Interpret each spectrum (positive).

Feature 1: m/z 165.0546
65.038/6 = C5H5+; 91.054/99 = C7H7+; 95.049/5 = C6H7O+; 119.049/100 = C8H7O+; 147.044/28 = C9H7O2+
Call: Ion formula C9H9O3+; adduct and structure open. Likely class: Cinnamic acids and derivatives. Confidence 1.00. RT = 760 s

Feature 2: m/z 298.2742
57.070/58 = C4H9+; 67.054/59 = C5H7+; 69.070/71 = C5H9+; 71.085/31 = C5H11+; 79.054/16 = C6H7+; 81.070/100 = C6H9+; 83.085/44 = C6H11+; 85.101/11 = C6H13+; 91.054/17 = C7H7+; 93.070/20 = C7H9+; 95.085/96 = C7H11+; 97.064/9 = C6H9O+; 97.101/29 = C7H13+; 105.070/13 = C8H9+; 107.085/19 = C8H11+; 109.101/48 = C8H13+; 119.085/17 = C9H11+; 121.101/12 = C9H13+; 123.117/20 = C9H15+; 133.101/21 = C10H13+; 147.117/11 = C11H15+; 161.132/10 = C12H17+
Call: Ion formula C18H36NO2+; adduct and structure open. Confidence 1.00. RT = 763 s

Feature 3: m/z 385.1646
79.054/36 = C6H7+; 91.054/32 = C7H7+; 93.033/37 = C6H5O+; 95.049/34 = C6H7O+; 107.049/34 = C7H7O+; 117.033/45 = C8H5O+; 119.049/26 = C8H7O+; 121.028/39 = C7H5O2+; 131.049/44 = C9H7O+; 135.044/100 = C8H7O2+; 145.028/60 = C9H5O2+; 145.065/26 = C10H9O+; 147.044/32 = C9H7O2+; 148.052/21 = C9H8O2+•; 149.060/31 = C9H9O2+; 159.044/24 = C10H7O2+; 161.059/39 = C10H9O2+; 163.039/29 = C9H7O3+; 175.039/29 = C10H7O3+; 195.080/29 = C14H11O+; 223.076/31 = C15H11O2+; 247.097/24
Call: Ion formula C22H25O6+; adduct and structure open. Confidence 0.97. RT = 764 s

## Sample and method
Organism: Piper
Instrument: Orbitrap ID-X
Preparation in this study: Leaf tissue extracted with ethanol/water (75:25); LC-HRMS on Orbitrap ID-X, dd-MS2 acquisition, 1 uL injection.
Sample: method: LC-HRMS Orbitrap ID-X, dd-MS2, 1 uL injection; material: leaf; extract: ethanol/water 75:25
Dataset: Piper Plants LC-HRMS Screening
MassIVE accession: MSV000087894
